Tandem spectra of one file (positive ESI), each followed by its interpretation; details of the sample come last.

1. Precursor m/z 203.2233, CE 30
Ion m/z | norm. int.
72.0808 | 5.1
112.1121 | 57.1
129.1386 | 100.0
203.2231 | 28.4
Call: Neutral formula C10H26N4 ([M+H]+); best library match Spermine, SMILES NCCCNCCCCNCCCN. Belongs to Organic nitrogen compounds / Organonitrogen compounds. RT 11.6 min.
Peak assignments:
  72.0808 C4H10N+ (C6H17N3 lost)
  129.1386 C7H17N2+ (piece *CCCCNCCCN)
  203.2231 precursor

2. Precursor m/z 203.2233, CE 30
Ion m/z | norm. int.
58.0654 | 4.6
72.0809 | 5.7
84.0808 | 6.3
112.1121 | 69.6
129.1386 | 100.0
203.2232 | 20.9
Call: Putatively Spermine (C10H26N4, [M+H]+): NCCCNCCCCNCCCN. Class: Organic nitrogen compounds / Organonitrogen compounds. RT 11.5 min.
Peak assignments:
  58.0654 C3H8N+ (C7H19N3 lost)
  72.0809 C4H10N+ (C6H17N3 lost)
  84.0808 C5H10N+ (C5H17N3 lost)
  129.1386 C7H17N2+ (piece *CCCCNCCCN)
  203.2232 precursor

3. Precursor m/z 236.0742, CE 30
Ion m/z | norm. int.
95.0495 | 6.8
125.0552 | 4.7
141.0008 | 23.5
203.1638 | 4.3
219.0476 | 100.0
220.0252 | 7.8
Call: Diphenylsulfone, O=S(=O)(c1ccccc1)c1ccccc1; C12H10O2S, [M+NH4]+. No standard was run. Likely class: Benzene and substituted derivatives. RT 11.6 min.
Structure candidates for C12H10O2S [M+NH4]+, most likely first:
  Diphenylsulfone, O=S(=O)(c1ccccc1)c1ccccc1: 95%
  not listed: 5%
Peak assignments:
  95.0495 C6H7O+ (C6H7NOS lost)
  141.0008 C6H5O2S+ (piece *S(=O)(=O)c1ccccc1)
  219.0476 C12H11O2S+ (NH3 lost)

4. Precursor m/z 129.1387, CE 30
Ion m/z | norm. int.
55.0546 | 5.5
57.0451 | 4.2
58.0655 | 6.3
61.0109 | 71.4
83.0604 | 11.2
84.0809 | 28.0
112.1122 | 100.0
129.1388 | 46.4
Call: C7H17N2+; most likely C7H16N2 as [M+H]+. No structure assigned. Likely class: Organonitrogen compounds. RT 11.5 min.
Structure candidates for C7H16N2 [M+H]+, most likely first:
  3-pyrrolidin-1-ylpropan-1-amine, NCCCN1CCCC1: 23%
  not listed: 77%
Peak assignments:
  55.0546 C4H7+ (C3H10N2 lost)
  57.0451 C2H5N2+ (C5H12 lost)
  58.0655 C3H8N+ (C4H9N lost)
  84.0809 C5H10N+ (C2H7N lost)
  112.1122 C7H14N+ (NH3 lost)
  129.1388 precursor

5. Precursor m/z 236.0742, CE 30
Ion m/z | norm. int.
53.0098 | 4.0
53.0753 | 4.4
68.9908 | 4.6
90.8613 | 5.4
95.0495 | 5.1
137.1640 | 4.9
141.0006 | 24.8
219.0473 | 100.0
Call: Diphenylsulfone, O=S(=O)(c1ccccc1)c1ccccc1; C12H10O2S, [M+NH4]+. No standard was run. Likely class: Benzene and substituted derivatives. RT 11.6 min.
Structure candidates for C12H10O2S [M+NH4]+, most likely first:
  Diphenylsulfone, O=S(=O)(c1ccccc1)c1ccccc1: 94%
  not listed: 6%
Peak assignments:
  95.0495 C6H7O+ (C6H7NOS lost)
  141.0006 C6H5O2S+ (piece *S(=O)(=O)c1ccccc1)
  219.0473 C12H11O2S+ (NH3 lost)

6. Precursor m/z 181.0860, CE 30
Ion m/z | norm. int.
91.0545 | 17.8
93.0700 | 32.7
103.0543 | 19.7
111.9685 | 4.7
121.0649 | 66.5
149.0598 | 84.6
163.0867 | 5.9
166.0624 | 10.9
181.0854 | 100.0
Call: Ion formula C10H13O3+; adduct and structure open. RT 11.6 min.
Structure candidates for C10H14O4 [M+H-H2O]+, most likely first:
  1-(4-hydroxy-3,5-dimethoxyphenyl)ethanol, COc1cc(C(C)O)cc(OC)c1O: 18%
  4-(2-hydroxyethyl)-2,6-dimethoxyphenol, COc1cc(CCO)cc(OC)c1O: 4%
  not listed: 78%
Peak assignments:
  91.0545 C7H7+ (C3H6O3 lost)
  93.0700 C7H9+ (C3H4O3 lost)
  103.0543 C8H7+ (C2H6O3 lost)
  121.0649 C8H9O+ (C2H4O2 lost)
  149.0598 C9H9O2+ (CH4O lost)
  166.0624 C9H10O3+•
  181.0854 precursor

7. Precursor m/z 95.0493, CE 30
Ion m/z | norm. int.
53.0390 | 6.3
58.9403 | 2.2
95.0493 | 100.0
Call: Ion formula C6H7O+; adduct and structure open. RT 11.5 min.
Peak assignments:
  53.0390 C4H5+ (C2H2O lost)
  95.0493 precursor

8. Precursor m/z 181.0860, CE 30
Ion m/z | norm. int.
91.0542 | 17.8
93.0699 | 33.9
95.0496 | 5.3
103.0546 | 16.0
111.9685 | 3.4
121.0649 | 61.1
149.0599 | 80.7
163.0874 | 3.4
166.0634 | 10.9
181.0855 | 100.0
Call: Ion formula C10H13O3+; adduct and structure open. RT 11.5 min.
Structure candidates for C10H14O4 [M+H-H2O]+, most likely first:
  1-(4-hydroxy-3,5-dimethoxyphenyl)ethanol, COc1cc(C(C)O)cc(OC)c1O: 18%
  4-(2-hydroxyethyl)-2,6-dimethoxyphenol, COc1cc(CCO)cc(OC)c1O: 4%
  not listed: 78%
Peak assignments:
  91.0542 C7H7+ (C3H6O3 lost)
  93.0699 C7H9+ (C3H4O3 lost)
  95.0496 C6H7O+ (C4H6O2 lost)
  103.0546 C8H7+ (C2H6O3 lost)
  121.0649 C8H9O+ (C2H4O2 lost)
  149.0599 C9H9O2+ (CH4O lost)
  166.0634 C9H10O3+•
  181.0855 precursor

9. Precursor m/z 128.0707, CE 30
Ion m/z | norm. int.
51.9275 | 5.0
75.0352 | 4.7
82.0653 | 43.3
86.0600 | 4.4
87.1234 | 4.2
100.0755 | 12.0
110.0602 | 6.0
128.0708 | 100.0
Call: Ion formula C6H10NO2+; adduct and structure open. RT 11.6 min.
Peak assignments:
  82.0653 C5H8N+ (CH2O2 lost)
  86.0600 C4H8NO+ (C2H2O lost)
  100.0755 C5H10NO+ (CO lost)
  110.0602 C6H8NO+ (H2O lost)
  128.0708 precursor

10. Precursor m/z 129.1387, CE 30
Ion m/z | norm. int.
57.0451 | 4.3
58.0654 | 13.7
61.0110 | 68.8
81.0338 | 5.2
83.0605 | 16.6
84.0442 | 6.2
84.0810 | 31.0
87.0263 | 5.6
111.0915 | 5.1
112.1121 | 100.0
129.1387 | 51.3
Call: Ion formula C7H17N2+; adduct and structure open. Likely class: Organonitrogen compounds. Possibly formed in the source. RT 11.6 min.
Peak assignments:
  57.0451 C2H5N2+ (C5H12 lost)
  58.0654 C3H8N+ (C4H9N lost)
  84.0810 C5H10N+ (C2H7N lost)
  112.1121 C7H14N+ (NH3 lost)
  129.1387 precursor

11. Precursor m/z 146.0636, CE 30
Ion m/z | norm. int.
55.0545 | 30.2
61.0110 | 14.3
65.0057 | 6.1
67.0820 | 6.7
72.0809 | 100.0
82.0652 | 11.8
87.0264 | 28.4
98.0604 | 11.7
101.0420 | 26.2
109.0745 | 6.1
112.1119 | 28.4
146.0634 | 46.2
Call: Ion formula C6H12NOS+; adduct and structure open. Likely class: Sulfoxides. RT 11.5 min.
Peak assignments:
  55.0545 C4H7+ (C2H5NOS lost)
  61.0110 C2H5S+ (C4H7NO lost)
  65.0057 CH5OS+ (C5H7N lost)
  72.0809 C4H10N+ (C2H2OS lost)
  82.0652 C5H8N+ (CH4OS lost)
  87.0264 C4H7S+ (C2H5NO lost)
  98.0604 C5H8NO+ (CH4S lost)
  101.0420 C5H9S+ (CH3NO lost)
  146.0634 precursor

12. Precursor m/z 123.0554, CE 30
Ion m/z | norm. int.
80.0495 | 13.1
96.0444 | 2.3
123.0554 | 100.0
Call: Nicotinamide, NC(=O)c1cccnc1; C6H6N2O, [M+H]+. No standard was run. Likely class: Pyridines and derivatives. RT 11.5 min.
Structure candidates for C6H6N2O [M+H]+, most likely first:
  Nicotinamide, NC(=O)c1cccnc1: 91%
  not listed: 9%
Peak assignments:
  80.0495 C5H6N+ (HNCO lost)
  96.0444 C5H6NO+ (HCN lost)
  123.0554 precursor

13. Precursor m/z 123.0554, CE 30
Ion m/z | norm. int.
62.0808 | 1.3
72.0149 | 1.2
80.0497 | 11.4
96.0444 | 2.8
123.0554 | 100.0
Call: C6H7N2O+; most likely C6H6N2O as [M+H]+. No structure assigned. RT 11.5 min.
Structure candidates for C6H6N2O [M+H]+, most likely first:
  Nicotinamide, NC(=O)c1cccnc1: 48%
  Isonicotinamide, NC(=O)c1ccncc1: 35%
  not listed: 17%
Peak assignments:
  80.0497 C5H6N+ (HNCO lost)
  96.0444 C5H6NO+ (HCN lost)
  123.0554 precursor

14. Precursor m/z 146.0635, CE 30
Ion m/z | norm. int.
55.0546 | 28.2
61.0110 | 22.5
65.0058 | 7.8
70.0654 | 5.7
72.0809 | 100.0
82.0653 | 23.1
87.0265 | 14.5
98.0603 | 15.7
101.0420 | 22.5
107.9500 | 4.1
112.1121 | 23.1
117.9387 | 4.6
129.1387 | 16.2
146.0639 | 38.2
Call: Ion formula C6H12NOS+; adduct and structure open. Likely class: Sulfoxides. RT 11.6 min.
Peak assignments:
  55.0546 C4H7+ (C2H5NOS lost)
  61.0110 C2H5S+ (C4H7NO lost)
  65.0058 CH5OS+ (C5H7N lost)
  70.0654 C4H8N+ (C2H4OS lost)
  72.0809 C4H10N+ (C2H2OS lost)
  82.0653 C5H8N+ (CH4OS lost)
  87.0265 C4H7S+ (C2H5NO lost)
  98.0603 C5H8NO+ (CH4S lost)
  101.0420 C5H9S+ (CH3NO lost)
  146.0639 precursor

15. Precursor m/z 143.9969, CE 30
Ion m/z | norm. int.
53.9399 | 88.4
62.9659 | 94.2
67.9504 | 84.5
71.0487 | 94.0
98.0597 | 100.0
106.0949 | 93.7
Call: No annotation. RT 11.5 min.

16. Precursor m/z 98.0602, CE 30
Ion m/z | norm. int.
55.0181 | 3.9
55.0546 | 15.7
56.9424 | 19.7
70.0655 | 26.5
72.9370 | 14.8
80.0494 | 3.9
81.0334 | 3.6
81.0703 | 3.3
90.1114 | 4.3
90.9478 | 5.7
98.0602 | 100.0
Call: Ion formula C5H8NO+; adduct and structure open. RT 11.4 min.
Peak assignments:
  55.0181 C3H3O+ (C2H5N lost)
  55.0546 C4H7+ (HNCO lost)
  70.0655 C4H8N+ (CO lost)
  80.0494 C5H6N+ (H2O lost)
  81.0334 C5H5O+ (NH3 lost)
  98.0602 precursor

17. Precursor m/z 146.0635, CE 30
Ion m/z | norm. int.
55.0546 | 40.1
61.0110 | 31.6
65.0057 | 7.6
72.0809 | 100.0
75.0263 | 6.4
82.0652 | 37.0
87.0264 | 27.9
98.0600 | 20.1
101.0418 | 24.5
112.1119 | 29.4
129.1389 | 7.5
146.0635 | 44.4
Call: Ion formula C6H12NOS+; adduct and structure open. Likely class: Sulfoxides. RT 11.6 min.
Peak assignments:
  55.0546 C4H7+ (C2H5NOS lost)
  61.0110 C2H5S+ (C4H7NO lost)
  65.0057 CH5OS+ (C5H7N lost)
  72.0809 C4H10N+ (C2H2OS lost)
  75.0263 C3H7S+ (C3H5NO lost)
  82.0652 C5H8N+ (CH4OS lost)
  87.0264 C4H7S+ (C2H5NO lost)
  98.0600 C5H8NO+ (CH4S lost)
  101.0418 C5H9S+ (CH3NO lost)
  146.0635 precursor

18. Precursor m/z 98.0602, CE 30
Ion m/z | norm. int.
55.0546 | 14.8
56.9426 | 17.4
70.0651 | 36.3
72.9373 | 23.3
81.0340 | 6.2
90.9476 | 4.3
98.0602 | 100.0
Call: Ion formula C5H8NO+; adduct and structure open. RT 11.5 min.
Peak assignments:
  55.0546 C4H7+ (HNCO lost)
  70.0651 C4H8N+ (CO lost)
  81.0340 C5H5O+ (NH3 lost)
  98.0602 precursor

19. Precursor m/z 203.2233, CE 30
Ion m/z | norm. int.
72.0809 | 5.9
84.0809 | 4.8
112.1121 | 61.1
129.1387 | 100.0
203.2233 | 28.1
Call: Neutral formula C10H26N4 ([M+H]+); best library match Spermine, SMILES NCCCNCCCCNCCCN. Belongs to Organic nitrogen compounds / Organonitrogen compounds. RT 11.6 min.
Peak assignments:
  72.0809 C4H10N+ (C6H17N3 lost)
  84.0809 C5H10N+ (C5H17N3 lost)
  129.1387 C7H17N2+ (piece *CCCCNCCCN)
  203.2233 precursor

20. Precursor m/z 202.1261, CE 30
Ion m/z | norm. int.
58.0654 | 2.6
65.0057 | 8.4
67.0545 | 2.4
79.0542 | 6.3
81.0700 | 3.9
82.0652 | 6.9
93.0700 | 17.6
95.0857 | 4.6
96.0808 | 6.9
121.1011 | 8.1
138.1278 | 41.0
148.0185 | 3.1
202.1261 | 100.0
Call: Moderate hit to 9-methanesulfinylnonanenitrile, CS(=O)CCCCCCCCC#N; C10H19NOS as [M+H]+. The formula is firmer than the structure. Belongs to Organosulfur compounds > Sulfoxides. RT 11.5 min.
Peak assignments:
  79.0542 C6H7+ (C4H13NOS lost)
  81.0700 C6H9+ (C4H11NOS lost)
  82.0652 C5H8N+ (C5H12OS lost)
  93.0700 C7H9+ (C3H11NOS lost)
  95.0857 C7H11+ (C3H9NOS lost)
  96.0808 C6H10N+ (C4H10OS lost)
  121.1011 C9H13+ (CH7NOS lost)
  138.1278 C9H16N+ (CH4OS lost)
  202.1261 precursor

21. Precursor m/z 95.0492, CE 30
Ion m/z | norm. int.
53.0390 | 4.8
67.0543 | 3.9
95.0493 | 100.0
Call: Ion formula C6H7O+; adduct and structure open. Possibly formed in the source. RT 11.6 min.
Peak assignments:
  53.0390 C4H5+ (C2H2O lost)
  67.0543 C5H7+ (CO lost)
  95.0493 precursor

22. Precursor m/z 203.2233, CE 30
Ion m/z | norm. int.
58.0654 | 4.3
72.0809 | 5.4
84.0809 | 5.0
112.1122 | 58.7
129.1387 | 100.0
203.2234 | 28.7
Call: C10H26N4, seen as [M+H]+. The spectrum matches Spermine, C(N)CCNCCCCNCCCN (MSI level 2). Compound class: Organic nitrogen compounds / Organonitrogen compounds. RT 11.5 min.
Peak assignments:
  58.0654 C3H8N+ (C7H19N3 lost)
  72.0809 C4H10N+ (C6H17N3 lost)
  84.0809 C5H10N+ (C5H17N3 lost)
  129.1387 C7H17N2+ (piece *CCCCNCCCN)
  203.2234 precursor

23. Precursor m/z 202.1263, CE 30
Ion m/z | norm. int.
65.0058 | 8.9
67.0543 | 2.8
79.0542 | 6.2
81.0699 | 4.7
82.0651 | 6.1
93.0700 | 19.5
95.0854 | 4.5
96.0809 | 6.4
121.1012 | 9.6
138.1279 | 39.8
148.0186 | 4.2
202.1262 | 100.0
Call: [M+H]+ of C10H19NOS. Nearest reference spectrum 9-methanesulfinylnonanenitrile, CS(=O)CCCCCCCCC#N; the fit is partial, so an isomer is as likely. (Sulfoxides). RT 11.5 min.
Peak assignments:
  79.0542 C6H7+ (C4H13NOS lost)
  81.0699 C6H9+ (C4H11NOS lost)
  82.0651 C5H8N+ (C5H12OS lost)
  93.0700 C7H9+ (C3H11NOS lost)
  95.0854 C7H11+ (C3H9NOS lost)
  96.0809 C6H10N+ (C4H10OS lost)
  121.1012 C9H13+ (CH7NOS lost)
  138.1279 C9H16N+ (CH4OS lost)
  202.1262 precursor

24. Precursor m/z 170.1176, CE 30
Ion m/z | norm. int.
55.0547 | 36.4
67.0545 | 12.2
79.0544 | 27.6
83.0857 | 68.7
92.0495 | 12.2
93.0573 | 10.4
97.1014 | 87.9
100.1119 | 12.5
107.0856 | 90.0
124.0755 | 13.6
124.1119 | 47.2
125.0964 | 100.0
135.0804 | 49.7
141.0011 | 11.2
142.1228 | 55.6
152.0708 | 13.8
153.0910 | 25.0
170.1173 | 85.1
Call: Ion formula C9H16NO2+; adduct and structure open. RT 11.6 min.
Structure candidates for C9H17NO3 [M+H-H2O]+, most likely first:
  9-amino-9-oxononanoic acid, NC(=O)CCCCCCCC(=O)O: 10%
  not listed: 90%
Peak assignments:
  55.0547 C4H7+ (C5H9NO2 lost)
  67.0545 C5H7+ (C4H9NO2 lost)
  79.0544 C6H7+ (C3H9NO2 lost)
  83.0857 C6H11+ (C3H5NO2 lost)
  92.0495 C6H6N+ (C3H10O2 lost)
  93.0573 C6H7N+•
  97.1014 C7H13+ (C2H3NO2 lost)
  100.1119 C6H14N+ (C3H2O2 lost)
  107.0856 C8H11+ (CH5NO2 lost)
  124.0755 C7H10NO+ (C2H6O lost)
  124.1119 C8H14N+ (CH2O2 lost)
  125.0964 C8H13O+ (CH3NO lost)
  135.0804 C9H11O+ (H2O + NH3 lost)
  142.1228 C8H16NO+ (CO lost)
  153.0910 C9H13O2+ (NH3 lost)
  170.1173 precursor

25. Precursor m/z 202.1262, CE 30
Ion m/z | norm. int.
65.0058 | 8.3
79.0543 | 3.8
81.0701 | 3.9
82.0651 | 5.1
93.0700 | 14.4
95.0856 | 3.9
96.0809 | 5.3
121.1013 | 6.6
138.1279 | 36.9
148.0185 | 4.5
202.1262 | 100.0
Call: Formula C10H19NOS, ion [M+H]+. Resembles 9-methanesulfinylnonanenitrile (CS(=O)CCCCCCCCC#N) but not peak for peak; possibly an isomer. Compound class: Sulfoxides. RT 11.7 min.
Peak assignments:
  79.0543 C6H7+ (C4H13NOS lost)
  81.0701 C6H9+ (C4H11NOS lost)
  82.0651 C5H8N+ (C5H12OS lost)
  93.0700 C7H9+ (C3H11NOS lost)
  95.0856 C7H11+ (C3H9NOS lost)
  96.0809 C6H10N+ (C4H10OS lost)
  121.1013 C9H13+ (CH7NOS lost)
  138.1279 C9H16N+ (CH4OS lost)
  202.1262 precursor

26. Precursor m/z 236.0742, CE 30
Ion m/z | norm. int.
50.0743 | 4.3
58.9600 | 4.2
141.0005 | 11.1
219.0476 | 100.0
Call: Ion formula C12H14NO2S+; adduct and structure open. RT 11.4 min.
Peak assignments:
  141.0005 C6H5O2S+ (C6H9N lost)
  219.0476 C12H11O2S+ (NH3 lost)

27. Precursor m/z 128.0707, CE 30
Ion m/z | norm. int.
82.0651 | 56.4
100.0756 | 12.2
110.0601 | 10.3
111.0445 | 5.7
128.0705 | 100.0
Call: Ion formula C6H10NO2+; adduct and structure open. RT 11.6 min.
Peak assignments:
  82.0651 C5H8N+ (CH2O2 lost)
  100.0756 C5H10NO+ (CO lost)
  110.0601 C6H8NO+ (H2O lost)
  111.0445 C6H7O2+ (NH3 lost)
  128.0705 precursor

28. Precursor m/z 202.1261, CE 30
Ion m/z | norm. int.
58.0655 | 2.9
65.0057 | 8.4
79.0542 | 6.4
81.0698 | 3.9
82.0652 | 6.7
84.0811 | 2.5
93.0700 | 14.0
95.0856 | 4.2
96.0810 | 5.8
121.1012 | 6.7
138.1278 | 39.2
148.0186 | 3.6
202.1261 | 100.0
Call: Level 3: C10H19NOS | [M+H]+ | 9-methanesulfinylnonanenitrile or isomer | CS(=O)CCCCCCCCC#N. Belongs to Organosulfur compounds / Sulfoxides. RT 11.6 min.
Peak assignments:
  79.0542 C6H7+ (C4H13NOS lost)
  81.0698 C6H9+ (C4H11NOS lost)
  82.0652 C5H8N+ (C5H12OS lost)
  93.0700 C7H9+ (C3H11NOS lost)
  95.0856 C7H11+ (C3H9NOS lost)
  96.0810 C6H10N+ (C4H10OS lost)
  121.1012 C9H13+ (CH7NOS lost)
  138.1278 C9H16N+ (CH4OS lost)
  202.1261 precursor

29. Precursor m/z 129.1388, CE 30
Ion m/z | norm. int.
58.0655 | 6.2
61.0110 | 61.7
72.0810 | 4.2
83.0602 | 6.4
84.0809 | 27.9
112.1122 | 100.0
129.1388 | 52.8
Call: Ion formula C7H17N2+; adduct and structure open. Likely class: Organonitrogen compounds. Possibly formed in the source. RT 11.5 min.
Peak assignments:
  58.0655 C3H8N+ (C4H9N lost)
  72.0810 C4H10N+ (C3H7N lost)
  84.0809 C5H10N+ (C2H7N lost)
  112.1122 C7H14N+ (NH3 lost)
  129.1388 precursor

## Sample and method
Source: Arabidopsis thaliana
Acquired on: Thermo Q Exactive HF hybrid Orbitrap
Method: HILIC amide, positive mode
Material: plant tissue
Data set: Arabidopsis Nit1 knockout metabolomics
